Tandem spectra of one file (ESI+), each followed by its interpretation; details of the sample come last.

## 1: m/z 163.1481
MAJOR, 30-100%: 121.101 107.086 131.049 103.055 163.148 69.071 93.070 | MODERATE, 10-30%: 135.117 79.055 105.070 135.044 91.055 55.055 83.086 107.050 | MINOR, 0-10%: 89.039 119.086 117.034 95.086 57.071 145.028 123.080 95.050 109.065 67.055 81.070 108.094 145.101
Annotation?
The ion is C12H19+. Energy setting: 27.5.
Peaks: 163.148 precursor | 135.117 C10H15+ | 121.101 C9H13+ | 119.086 C9H11+ | 107.086 C8H11+ | 105.070 C8H9+ | 95.086 C7H11+ | 93.070 C7H9+ | 91.055 C7H7+ | 83.086 C6H11+ | 81.070 C6H9+ | 79.055 C6H7+ | 69.071 C5H9+ | 67.055 C5H7+ | 57.071 C4H9+ | 55.055 C4H7+

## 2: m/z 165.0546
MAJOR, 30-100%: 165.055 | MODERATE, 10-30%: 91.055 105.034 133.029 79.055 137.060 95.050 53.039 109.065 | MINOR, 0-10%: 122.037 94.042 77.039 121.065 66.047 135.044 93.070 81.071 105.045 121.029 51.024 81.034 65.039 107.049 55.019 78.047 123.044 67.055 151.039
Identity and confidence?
The ion is C9H9O3+. Energy setting: 27.5.
Peaks: 165.055 precursor | 137.060 C8H9O2+ | 135.044 C8H7O2+ | 133.029 C8H5O2+ | 123.044 C7H7O2+ | 122.037 C7H6O2+• | 121.065 C8H9O+ | 121.029 C7H5O2+ | 109.065 C7H9O+ | 107.049 C7H7O+ | 105.034 C7H5O+ | 95.050 C6H7O+ | 94.042 C6H6O+• | 93.070 C7H9+ | 91.055 C7H7+ | 81.071 C6H9+ | 81.034 C5H5O+ | 79.055 C6H7+ | 77.039 C6H5+ | 65.039 C5H5+ | 55.019 C3H3O+ | 53.039 C4H5+ | 51.024 C4H3+

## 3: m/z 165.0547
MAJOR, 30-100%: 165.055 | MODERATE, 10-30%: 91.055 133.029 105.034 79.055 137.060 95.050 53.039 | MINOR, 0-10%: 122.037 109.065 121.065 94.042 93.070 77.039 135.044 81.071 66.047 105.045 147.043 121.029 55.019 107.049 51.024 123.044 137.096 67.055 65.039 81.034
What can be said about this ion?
The ion is C9H9O3+. Energy setting: 27.5.
Peaks: 165.055 precursor | 147.043 C9H7O2+ | 137.060 C8H9O2+ | 135.044 C8H7O2+ | 133.029 C8H5O2+ | 123.044 C7H7O2+ | 122.037 C7H6O2+• | 121.065 C8H9O+ | 121.029 C7H5O2+ | 109.065 C7H9O+ | 107.049 C7H7O+ | 105.034 C7H5O+ | 95.050 C6H7O+ | 94.042 C6H6O+• | 93.070 C7H9+ | 91.055 C7H7+ | 81.071 C6H9+ | 81.034 C5H5O+ | 79.055 C6H7+ | 77.039 C6H5+ | 67.055 C5H7+ | 65.039 C5H5+ | 55.019 C3H3O+ | 53.039 C4H5+ | 51.024 C4H3+

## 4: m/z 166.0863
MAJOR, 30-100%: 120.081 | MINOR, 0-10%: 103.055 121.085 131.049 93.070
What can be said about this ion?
C9H11NO2, seen as [M+H]+. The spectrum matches Phenylalanine, NC(Cc1ccccc1)C(=O)O (MSI level 2). Belongs to Organic acids and derivatives > Carboxylic acids and derivatives. Energy setting: 27.5.
Peaks: 131.049 C9H7O+ | 120.081 C8H10N+ | 103.055 C8H7+ | 93.070 C7H9+

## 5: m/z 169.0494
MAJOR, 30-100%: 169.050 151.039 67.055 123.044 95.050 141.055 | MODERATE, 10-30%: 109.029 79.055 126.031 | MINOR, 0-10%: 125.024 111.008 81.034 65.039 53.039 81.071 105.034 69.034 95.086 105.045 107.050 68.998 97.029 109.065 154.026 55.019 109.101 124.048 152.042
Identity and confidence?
The ion is C8H9O4+. Energy setting: 27.5.
Peaks: 169.050 precursor | 151.039 C8H7O3+ | 141.055 C7H9O3+ | 126.031 C6H6O3+• | 125.024 C6H5O3+ | 123.044 C7H7O2+ | 111.008 C5H3O3+ | 109.029 C6H5O2+ | 107.050 C7H7O+ | 105.034 C7H5O+ | 97.029 C5H5O2+ | 95.050 C6H7O+ | 81.071 C6H9+ | 81.034 C5H5O+ | 79.055 C6H7+ | 69.034 C4H5O+ | 68.998 C3HO2+ | 67.055 C5H7+ | 65.039 C5H5+ | 53.039 C4H5+

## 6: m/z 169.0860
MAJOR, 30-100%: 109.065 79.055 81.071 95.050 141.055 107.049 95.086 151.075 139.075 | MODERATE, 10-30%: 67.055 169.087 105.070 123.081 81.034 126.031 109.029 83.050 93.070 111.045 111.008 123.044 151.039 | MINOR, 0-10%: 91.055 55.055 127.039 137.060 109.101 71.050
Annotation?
The ion is C9H13O3+. Energy setting: 27.5.
Peaks: 169.087 precursor | 151.075 C9H11O2+ | 141.055 C7H9O3+ | 139.075 C8H11O2+ | 137.060 C8H9O2+ | 127.039 C6H7O3+ | 126.031 C6H6O3+• | 123.081 C8H11O+ | 123.044 C7H7O2+ | 111.045 C6H7O2+ | 111.008 C5H3O3+ | 109.065 C7H9O+ | 109.029 C6H5O2+ | 107.049 C7H7O+ | 105.070 C8H9+ | 95.086 C7H11+ | 95.050 C6H7O+ | 93.070 C7H9+ | 91.055 C7H7+ | 83.050 C5H7O+ | 81.071 C6H9+ | 81.034 C5H5O+ | 79.055 C6H7+ | 71.050 C4H7O+ | 67.055 C5H7+ | 55.055 C4H7+

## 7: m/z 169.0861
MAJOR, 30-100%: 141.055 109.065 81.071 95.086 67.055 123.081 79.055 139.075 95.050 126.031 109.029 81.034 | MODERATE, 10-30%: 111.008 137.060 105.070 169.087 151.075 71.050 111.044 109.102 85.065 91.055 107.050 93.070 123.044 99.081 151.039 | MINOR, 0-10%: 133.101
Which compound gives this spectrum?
Formula only (level 4): C9H12O3, [M+H]+. Energy setting: 27.5.
Peaks: 169.087 precursor | 151.075 C9H11O2+ | 141.055 C7H9O3+ | 139.075 C8H11O2+ | 137.060 C8H9O2+ | 126.031 C6H6O3+• | 123.081 C8H11O+ | 123.044 C7H7O2+ | 111.044 C6H7O2+ | 111.008 C5H3O3+ | 109.065 C7H9O+ | 109.029 C6H5O2+ | 107.050 C7H7O+ | 105.070 C8H9+ | 99.081 C6H11O+ | 95.086 C7H11+ | 95.050 C6H7O+ | 93.070 C7H9+ | 91.055 C7H7+ | 85.065 C5H9O+ | 81.071 C6H9+ | 81.034 C5H5O+ | 79.055 C6H7+ | 71.050 C4H7O+ | 67.055 C5H7+

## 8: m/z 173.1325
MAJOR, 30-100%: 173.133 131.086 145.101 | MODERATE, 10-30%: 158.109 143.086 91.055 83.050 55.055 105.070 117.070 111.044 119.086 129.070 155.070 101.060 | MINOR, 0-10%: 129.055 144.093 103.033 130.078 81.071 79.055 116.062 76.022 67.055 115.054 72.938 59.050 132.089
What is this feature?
The ion is C13H17+. Energy setting: 27.5.
Peaks: 173.133 precursor | 158.109 C12H14+• | 145.101 C11H13+ | 143.086 C11H11+ | 131.086 C10H11+ | 129.070 C10H9+ | 119.086 C9H11+ | 117.070 C9H9+ | 105.070 C8H9+ | 91.055 C7H7+ | 81.071 C6H9+ | 79.055 C6H7+ | 55.055 C4H7+

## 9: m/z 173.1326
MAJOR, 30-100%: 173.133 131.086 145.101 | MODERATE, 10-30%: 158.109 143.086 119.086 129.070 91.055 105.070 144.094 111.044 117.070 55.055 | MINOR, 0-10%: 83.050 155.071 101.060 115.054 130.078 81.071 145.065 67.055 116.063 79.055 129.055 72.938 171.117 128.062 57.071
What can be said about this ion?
The ion is C13H17+. Energy setting: 27.5.
Peaks: 173.133 precursor | 158.109 C12H14+• | 145.101 C11H13+ | 144.094 C11H12+• | 143.086 C11H11+ | 131.086 C10H11+ | 129.070 C10H9+ | 119.086 C9H11+ | 117.070 C9H9+ | 115.054 C9H7+ | 105.070 C8H9+ | 91.055 C7H7+ | 81.071 C6H9+ | 79.055 C6H7+ | 67.055 C5H7+ | 55.055 C4H7+

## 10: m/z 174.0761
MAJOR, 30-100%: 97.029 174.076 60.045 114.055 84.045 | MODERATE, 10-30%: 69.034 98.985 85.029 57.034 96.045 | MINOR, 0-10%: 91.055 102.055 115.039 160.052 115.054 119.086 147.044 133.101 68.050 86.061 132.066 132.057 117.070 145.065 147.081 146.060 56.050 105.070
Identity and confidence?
The ion is C7H12NO4+. Likely class: Organooxygen compounds. Energy setting: 27.5.
Peaks: 174.076 precursor | 115.039 C5H7O3+ | 114.055 C5H8NO2+ | 102.055 C4H8NO2+ | 97.029 C5H5O2+ | 96.045 C5H6NO+ | 85.029 C4H5O2+ | 84.045 C4H6NO+ | 69.034 C4H5O+ | 68.050 C4H6N+ | 60.045 C2H6NO+ | 57.034 C3H5O+

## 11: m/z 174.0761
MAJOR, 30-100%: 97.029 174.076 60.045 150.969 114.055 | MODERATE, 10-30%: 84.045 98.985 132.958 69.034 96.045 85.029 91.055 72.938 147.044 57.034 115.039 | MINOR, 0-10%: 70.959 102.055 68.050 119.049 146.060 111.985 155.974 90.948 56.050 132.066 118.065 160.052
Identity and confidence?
The ion is C7H12NO4+. Energy setting: 27.5.
Peaks: 174.076 precursor | 132.066 C5H10NO3+ | 115.039 C5H7O3+ | 114.055 C5H8NO2+ | 102.055 C4H8NO2+ | 97.029 C5H5O2+ | 96.045 C5H6NO+ | 85.029 C4H5O2+ | 84.045 C4H6NO+ | 69.034 C4H5O+ | 68.050 C4H6N+ | 60.045 C2H6NO+ | 57.034 C3H5O+ | 56.050 C3H6N+

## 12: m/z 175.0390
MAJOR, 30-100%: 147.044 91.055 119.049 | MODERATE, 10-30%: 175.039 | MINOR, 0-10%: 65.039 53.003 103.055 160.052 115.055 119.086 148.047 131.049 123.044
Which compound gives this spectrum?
The ion is C10H7O3+. Energy setting: 27.5.
Peaks: 175.039 precursor | 147.044 C9H7O2+ | 119.049 C8H7O+ | 103.055 C8H7+ | 91.055 C7H7+ | 53.003 C3HO+

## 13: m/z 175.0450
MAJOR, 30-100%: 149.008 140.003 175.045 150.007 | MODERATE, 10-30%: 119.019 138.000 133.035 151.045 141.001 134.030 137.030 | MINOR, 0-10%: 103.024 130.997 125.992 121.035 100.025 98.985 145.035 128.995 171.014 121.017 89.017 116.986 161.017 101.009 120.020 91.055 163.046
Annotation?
No annotation. Energy setting: 27.5.

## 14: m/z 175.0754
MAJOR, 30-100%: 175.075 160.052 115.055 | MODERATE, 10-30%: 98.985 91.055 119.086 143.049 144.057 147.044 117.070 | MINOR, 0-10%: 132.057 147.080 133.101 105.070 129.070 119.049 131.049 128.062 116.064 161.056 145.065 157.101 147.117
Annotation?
The ion is C11H11O2+. Energy setting: 27.5.
Peaks: 175.075 precursor | 160.052 C10H8O2+• | 147.080 C10H11O+ | 147.044 C9H7O2+ | 144.057 C10H8O+• | 143.049 C10H7O+ | 132.057 C9H8O+• | 131.049 C9H7O+ | 129.070 C10H9+ | 119.086 C9H11+ | 119.049 C8H7O+ | 117.070 C9H9+ | 115.055 C9H7+ | 105.070 C8H9+ | 91.055 C7H7+

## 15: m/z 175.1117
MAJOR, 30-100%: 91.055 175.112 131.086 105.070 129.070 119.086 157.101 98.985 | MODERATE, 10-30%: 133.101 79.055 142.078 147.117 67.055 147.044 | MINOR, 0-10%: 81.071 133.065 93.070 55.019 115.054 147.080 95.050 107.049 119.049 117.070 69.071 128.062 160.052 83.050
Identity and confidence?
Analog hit: Dihydrojasmonic Acid | CCCCCC1C(=O)CCC1CC(=O)O | [M+H-2H2O]+ | delta -2.0157 | -H2. Ion formula C12H15O+. The link is tentative. Energy setting: 27.5.
Peaks: 175.112 precursor | 157.101 C12H13+ | 147.117 C11H15+ | 147.080 C10H11O+ | 142.078 C11H10+• | 133.101 C10H13+ | 133.065 C9H9O+ | 131.086 C10H11+ | 129.070 C10H9+ | 119.086 C9H11+ | 119.049 C8H7O+ | 117.070 C9H9+ | 115.054 C9H7+ | 107.049 C7H7O+ | 105.070 C8H9+ | 95.050 C6H7O+ | 93.070 C7H9+ | 91.055 C7H7+ | 83.050 C5H7O+ | 81.071 C6H9+ | 79.055 C6H7+ | 69.071 C5H9+ | 67.055 C5H7+ | 55.019 C3H3O+

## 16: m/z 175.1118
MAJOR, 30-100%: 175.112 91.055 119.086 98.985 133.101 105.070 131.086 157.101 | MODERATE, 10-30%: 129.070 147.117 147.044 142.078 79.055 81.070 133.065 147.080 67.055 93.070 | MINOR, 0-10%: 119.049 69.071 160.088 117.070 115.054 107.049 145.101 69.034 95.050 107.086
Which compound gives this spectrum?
The ion is C12H15O+. Energy setting: 27.5.
Peaks: 175.112 precursor | 160.088 C11H12O+• | 157.101 C12H13+ | 147.117 C11H15+ | 147.080 C10H11O+ | 145.101 C11H13+ | 142.078 C11H10+• | 133.101 C10H13+ | 133.065 C9H9O+ | 131.086 C10H11+ | 129.070 C10H9+ | 119.086 C9H11+ | 119.049 C8H7O+ | 117.070 C9H9+ | 115.054 C9H7+ | 107.086 C8H11+ | 107.049 C7H7O+ | 105.070 C8H9+ | 95.050 C6H7O+ | 93.070 C7H9+ | 91.055 C7H7+ | 81.070 C6H9+ | 79.055 C6H7+ | 69.071 C5H9+ | 69.034 C4H5O+ | 67.055 C5H7+

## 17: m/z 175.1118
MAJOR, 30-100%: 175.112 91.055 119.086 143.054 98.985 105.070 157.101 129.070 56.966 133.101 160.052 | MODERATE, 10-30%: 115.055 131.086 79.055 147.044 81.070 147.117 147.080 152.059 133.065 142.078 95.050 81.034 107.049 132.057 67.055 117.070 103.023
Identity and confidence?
The ion is C12H15O+. Energy setting: 27.5.
Peaks: 175.112 precursor | 157.101 C12H13+ | 147.117 C11H15+ | 147.080 C10H11O+ | 142.078 C11H10+• | 133.101 C10H13+ | 133.065 C9H9O+ | 132.057 C9H8O+• | 131.086 C10H11+ | 129.070 C10H9+ | 119.086 C9H11+ | 117.070 C9H9+ | 115.055 C9H7+ | 107.049 C7H7O+ | 105.070 C8H9+ | 95.050 C6H7O+ | 91.055 C7H7+ | 81.070 C6H9+ | 81.034 C5H5O+ | 79.055 C6H7+ | 67.055 C5H7+

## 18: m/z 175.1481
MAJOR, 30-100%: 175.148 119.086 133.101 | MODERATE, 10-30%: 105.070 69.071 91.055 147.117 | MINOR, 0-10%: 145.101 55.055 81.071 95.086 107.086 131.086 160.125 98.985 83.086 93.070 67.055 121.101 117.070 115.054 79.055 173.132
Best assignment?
The ion is C13H19+. Energy setting: 27.5.
Structure candidates for C13H20O [M+H-H2O]+, most likely first: 2,5,5-trimethyl-1,3,6,7-tetrahydronaphthalen-2-ol, CC1(O)CC=C2C(=CCCC2(C)C)C1, p=0.12 | CC1=CC2=CC(O)CC(C)(C)C2CC1 (in silico), p=0.03 | something else, p=0.85
Peaks: 175.148 precursor | 147.117 C11H15+ | 145.101 C11H13+ | 133.101 C10H13+ | 131.086 C10H11+ | 119.086 C9H11+ | 107.086 C8H11+ | 105.070 C8H9+ | 95.086 C7H11+ | 91.055 C7H7+ | 81.071 C6H9+ | 69.071 C5H9+ | 55.055 C4H7+

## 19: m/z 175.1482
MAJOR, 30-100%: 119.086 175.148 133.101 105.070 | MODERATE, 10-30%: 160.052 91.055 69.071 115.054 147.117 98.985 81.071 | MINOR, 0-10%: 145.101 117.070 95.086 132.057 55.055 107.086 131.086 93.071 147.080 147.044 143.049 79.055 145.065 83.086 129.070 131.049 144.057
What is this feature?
The ion is C13H19+. Energy setting: 27.5.
Peaks: 175.148 precursor | 147.117 C11H15+ | 145.101 C11H13+ | 133.101 C10H13+ | 131.086 C10H11+ | 119.086 C9H11+ | 117.070 C9H9+ | 107.086 C8H11+ | 105.070 C8H9+ | 95.086 C7H11+ | 93.071 C7H9+ | 91.055 C7H7+ | 81.071 C6H9+ | 69.071 C5H9+ | 55.055 C4H7+

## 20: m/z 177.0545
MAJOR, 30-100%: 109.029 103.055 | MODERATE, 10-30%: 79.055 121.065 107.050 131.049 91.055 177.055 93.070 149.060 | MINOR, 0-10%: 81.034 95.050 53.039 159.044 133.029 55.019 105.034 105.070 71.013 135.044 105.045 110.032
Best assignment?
The ion is C10H9O3+. Energy setting: 27.5.
Peaks: 177.055 precursor | 159.044 C10H7O2+ | 149.060 C9H9O2+ | 133.029 C8H5O2+ | 131.049 C9H7O+ | 121.065 C8H9O+ | 109.029 C6H5O2+ | 107.050 C7H7O+ | 103.055 C8H7+ | 95.050 C6H7O+ | 93.070 C7H9+ | 91.055 C7H7+ | 81.034 C5H5O+ | 79.055 C6H7+ | 53.039 C4H5+

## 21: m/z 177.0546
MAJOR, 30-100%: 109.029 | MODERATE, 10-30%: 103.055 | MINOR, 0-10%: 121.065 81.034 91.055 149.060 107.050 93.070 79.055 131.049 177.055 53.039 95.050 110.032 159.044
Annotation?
The ion is C10H9O3+. Energy setting: 27.5.
Peaks: 177.055 precursor | 149.060 C9H9O2+ | 131.049 C9H7O+ | 121.065 C8H9O+ | 109.029 C6H5O2+ | 107.050 C7H7O+ | 103.055 C8H7+ | 93.070 C7H9+ | 91.055 C7H7+ | 81.034 C5H5O+ | 79.055 C6H7+

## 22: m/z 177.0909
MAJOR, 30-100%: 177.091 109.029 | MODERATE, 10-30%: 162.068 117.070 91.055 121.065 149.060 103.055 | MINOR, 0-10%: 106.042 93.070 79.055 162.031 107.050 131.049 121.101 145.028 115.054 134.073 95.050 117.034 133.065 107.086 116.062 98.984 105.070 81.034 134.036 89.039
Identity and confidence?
The ion is C11H13O2+. Energy setting: 27.5.
Peaks: 177.091 precursor | 162.068 C10H10O2+• | 149.060 C9H9O2+ | 134.073 C9H10O+• | 133.065 C9H9O+ | 131.049 C9H7O+ | 121.101 C9H13+ | 121.065 C8H9O+ | 117.070 C9H9+ | 117.034 C8H5O+ | 115.054 C9H7+ | 109.029 C6H5O2+ | 107.086 C8H11+ | 107.050 C7H7O+ | 106.042 C7H6O+• | 105.070 C8H9+ | 103.055 C8H7+ | 95.050 C6H7O+ | 93.070 C7H9+ | 91.055 C7H7+ | 89.039 C7H5+ | 81.034 C5H5O+ | 79.055 C6H7+

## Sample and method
Species named by the depositors: Lonicera japonica
Instrument: Q Exactive
Title: Reference metabolome of Lonicera japonica, several tissues, redundant spectra removed
